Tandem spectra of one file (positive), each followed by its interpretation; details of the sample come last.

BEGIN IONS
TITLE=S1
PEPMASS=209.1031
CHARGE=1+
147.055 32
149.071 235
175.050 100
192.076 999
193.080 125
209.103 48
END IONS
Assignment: Ion formula C9H13N4O2+; adduct and structure open. Possibly formed in the source. (p = 1.00). Retention time: 0.8 min.
Peak assignments: 149.071 C8H9N2O+ | 192.076 C9H10N3O2+ | 209.103 C9H13N4O2+ (precursor)

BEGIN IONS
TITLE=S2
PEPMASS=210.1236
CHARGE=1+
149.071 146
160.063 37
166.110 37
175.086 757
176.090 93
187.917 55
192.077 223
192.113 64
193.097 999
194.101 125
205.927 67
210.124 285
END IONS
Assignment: Ion C10H16N3O2+, likely [M+H]+ of C10H15N3O2; structure open. Likely class: Benzene and substituted derivatives. (p = 0.98). Retention time: 0.6 min.
Peak assignments: 149.071 C8H9N2O+ | 175.086 C10H11N2O+ | 192.113 C10H14N3O+ | 193.097 C10H13N2O2+ | 210.124 C10H16N3O2+ (precursor)

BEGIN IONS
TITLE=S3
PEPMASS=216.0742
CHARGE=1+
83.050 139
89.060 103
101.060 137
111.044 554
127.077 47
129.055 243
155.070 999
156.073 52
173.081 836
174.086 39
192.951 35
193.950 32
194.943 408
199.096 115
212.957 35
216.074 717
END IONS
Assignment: Ion formula C9H11N3NaO2+; adduct and structure open. This ion alone may not settle the call. (p = 0.91). Retention time: 1.2 min.
Peak assignments: 83.050 C5H7O+ | 101.060 C5H9O2+ | 111.044 C6H7O2+ | 129.055 C7H8NNa+• | 216.074 C9H11N3NaO2+ (precursor)

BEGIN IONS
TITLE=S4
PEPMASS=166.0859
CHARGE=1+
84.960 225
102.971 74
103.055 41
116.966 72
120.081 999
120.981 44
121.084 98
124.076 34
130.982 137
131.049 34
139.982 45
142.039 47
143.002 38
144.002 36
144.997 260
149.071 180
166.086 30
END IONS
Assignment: C9H11NO2, seen as [M+H]+; assigned to Phenylalanine, NC(Cc1ccccc1)C(=O)O. Likely class: Carboxylic acids and derivatives. (p = 0.90). Retention time: 0.7 min.
Ranked candidates for C9H11NO2 [M+H]+: 0.90 Phenylalanine, NC(Cc1ccccc1)C(=O)O | 0.10 not listed
Peak assignments: 103.055 C8H7+ | 120.081 C8H10N+ phenylalanine immonium | 166.086 C9H12NO2+ (precursor)

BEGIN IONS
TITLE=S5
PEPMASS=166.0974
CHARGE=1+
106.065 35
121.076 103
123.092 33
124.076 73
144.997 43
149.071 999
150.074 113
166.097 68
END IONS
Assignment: Ion C8H12N3O+, likely [M+H]+ of C8H11N3O; structure open. (p = 0.82). Retention time: 0.4 min.
Ranked candidates for C8H11N3O [M+H]+: 0.25 (3-amino-4-methylphenyl)urea, Cc1ccc(NC(N)=O)cc1N | 0.11 (5-amino-2-methylphenyl)urea, Cc1ccc(N)cc1NC(N)=O | 0.03 (3-amino-2-methylphenyl)urea, Cc1c(N)cccc1NC(N)=O | 0.61 not listed
Peak assignments: 121.076 C7H9N2+ | 124.076 C7H10NO+ | 149.071 C8H9N2O+ | 166.097 C8H12N3O+ (precursor)

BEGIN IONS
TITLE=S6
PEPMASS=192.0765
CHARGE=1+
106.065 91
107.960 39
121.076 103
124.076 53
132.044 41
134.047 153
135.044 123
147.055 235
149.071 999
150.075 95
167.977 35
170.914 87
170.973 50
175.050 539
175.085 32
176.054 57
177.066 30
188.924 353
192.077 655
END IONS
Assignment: Ion C9H10N3O2+, likely [M+H]+ of C9H9N3O2; structure open. (p = 0.91). Retention time: 0.8 min.
Peak assignments: 106.065 C7H8N+ | 121.076 C7H9N2+ | 124.076 C7H10NO+ | 132.044 C8H6NO+ | 134.047 C7H6N2O+• | 135.044 C8H7O2+ | 147.055 C8H7N2O+ | 149.071 C8H9N2O+ | 175.050 C9H7N2O2+ | 192.077 C9H10N3O2+ (precursor)

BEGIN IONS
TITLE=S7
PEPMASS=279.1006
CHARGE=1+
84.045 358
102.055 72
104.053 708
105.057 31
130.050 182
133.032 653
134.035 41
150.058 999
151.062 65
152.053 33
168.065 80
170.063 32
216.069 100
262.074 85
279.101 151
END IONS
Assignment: [M+H]+, C10H18N2O5S, CSCCC(NC(=O)CCC(N)C(=O)O)C(=O)O, gamma-Glutamylmethionine [level 2]. Class: Carboxylic acids and derivatives. Retention time: 0.6 min.
Peak assignments: 84.045 C4H6NO+ | 102.055 C4H8NO2+ (*CCC(N)C(=O)O) | 104.053 C4H10NS+ | 130.050 C5H8NO3+ (*C(=O)CCC(N)C(=O)O) | 133.032 C5H9O2S+ (*C(CCSC)C(=O)O) | 150.058 C5H12NO2S+ (*NC(CCSC)C(=O)O) | 168.065 C8H10NO3+ | 170.063 C8H12NOS+ | 216.069 C9H14NO3S+ | 262.074 C10H16NO5S+ | 279.101 C10H19N2O5S+ (precursor)

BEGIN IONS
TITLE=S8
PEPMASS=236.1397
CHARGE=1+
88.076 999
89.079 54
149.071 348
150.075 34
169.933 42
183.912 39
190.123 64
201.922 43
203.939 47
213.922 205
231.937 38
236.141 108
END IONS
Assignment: Ion C12H18N3O2+, likely [M+H]+ of C12H17N3O2; structure open. (p = 0.96). Retention time: 1.0 min.
Ranked candidates for C12H17N3O2 [M+H]+: 0.23 N-(3-amino-4-methylphenyl)morpholine-4-carboxamide, Cc1ccc(NC(=O)N2CCOCC2)cc1N | 0.05 N-(5-amino-2-methylphenyl)morpholine-4-carboxamide, Cc1ccc(N)cc1NC(=O)N1CCOCC1 | 0.72 not listed
Peak assignments: 88.076 C4H10NO+ | 149.071 C8H9N2O+ | 236.141 C12H18N3O2+ (precursor)

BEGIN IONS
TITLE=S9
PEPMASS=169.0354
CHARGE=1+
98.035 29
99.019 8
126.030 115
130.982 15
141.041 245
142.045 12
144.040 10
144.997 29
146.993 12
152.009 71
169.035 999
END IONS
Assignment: Uric acid, C5H4N4O3, [M+H]+, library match (level 2). SMILES O=c1[nH]c(=O)c2[nH]c(=O)[nH]c2[nH]1 Isomers are not excluded. Class: Imidazopyrimidines. Retention time: 0.4 min.
Peak assignments: 98.035 C3H4N3O+ | 99.019 C3H3N2O2+ | 126.030 C4H4N3O2+ | 141.041 C4H5N4O2+ | 169.035 C5H5N4O3+ (precursor)

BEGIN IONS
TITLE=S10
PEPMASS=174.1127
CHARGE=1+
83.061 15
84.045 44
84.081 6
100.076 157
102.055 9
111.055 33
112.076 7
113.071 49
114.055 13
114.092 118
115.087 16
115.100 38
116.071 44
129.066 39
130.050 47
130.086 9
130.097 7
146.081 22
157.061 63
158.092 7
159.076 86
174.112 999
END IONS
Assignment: Ion formula C8H16NO3+; adduct and structure open. (p = 1.00). Retention time: 0.4 min.
Ranked candidates for C8H15NO3 [M+H]+: 0.12 CC(=O)CC(C)NC(C)C(=O)O | 0.88 not listed
Peak assignments: 84.045 C4H6NO+ | 84.081 C5H10N+ | 100.076 C5H10NO+ | 102.055 C4H8NO2+ | 112.076 C6H10NO+ | 114.055 C5H8NO2+ | 114.092 C6H12NO+ | 116.071 C5H10NO2+ | 130.050 C5H8NO3+ | 130.086 C6H12NO2+ | 146.081 C6H12NO3+ | 174.112 C8H16NO3+ (precursor)

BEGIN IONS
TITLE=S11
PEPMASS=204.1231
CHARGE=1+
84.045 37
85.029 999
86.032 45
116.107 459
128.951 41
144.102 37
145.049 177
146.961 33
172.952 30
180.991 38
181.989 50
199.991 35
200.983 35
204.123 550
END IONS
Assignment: Ion formula C9H18NO4+; adduct and structure open. (p = 1.00). Retention time: 0.4 min.
Ranked candidates for C9H18NO4 [M+H]+: 0.30 Acetylcarnitine, CC(=O)OC(CC(=O)O)C[N+](C)(C)C | 0.70 not listed
Peak assignments: 85.029 C4H5O2+ | 116.107 C6H14NO+ | 145.049 C6H9O4+ | 204.123 C9H18NO4+ (precursor)

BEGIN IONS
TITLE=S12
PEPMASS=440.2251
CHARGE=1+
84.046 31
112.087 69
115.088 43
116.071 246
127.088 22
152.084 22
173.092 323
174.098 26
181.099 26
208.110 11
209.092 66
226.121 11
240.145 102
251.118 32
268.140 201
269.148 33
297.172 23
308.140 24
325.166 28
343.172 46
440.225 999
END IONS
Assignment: Ion C18H30N7O6+, likely [M+H]+ of C18H29N7O6; structure open. Likely class: Polypeptides. (p = 0.96). Retention time: 0.5 min.
Ranked candidates for C18H29N7O6 [M+H]+: 0.18 N=C(N)NCCCC(NC(=O)C1CCC(=O)N1)C(=O)NCC(=O)N1CCCC1C(=O)O (in silico) | 0.82 not listed
Peak assignments: 112.087 C5H10N3+ | 116.071 C5H10NO2+ | 173.092 C7H13N2O3+ | 209.092 C10H13N2O3+ | 268.140 C11H18N5O3+ | 269.148 C8H21N4O6+ | 343.172 C13H23N6O5+ | 440.225 C18H30N7O6+ (precursor)

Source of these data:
Species: Homo sapiens
MS platform: Q Exactive
Preparation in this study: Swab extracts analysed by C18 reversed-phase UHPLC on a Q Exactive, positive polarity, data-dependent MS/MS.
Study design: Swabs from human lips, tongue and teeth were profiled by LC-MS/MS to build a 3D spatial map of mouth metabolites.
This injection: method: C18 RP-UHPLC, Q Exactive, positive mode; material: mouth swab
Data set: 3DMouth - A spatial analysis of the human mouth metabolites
Tags: Human, Swab, Mouth, Teeth
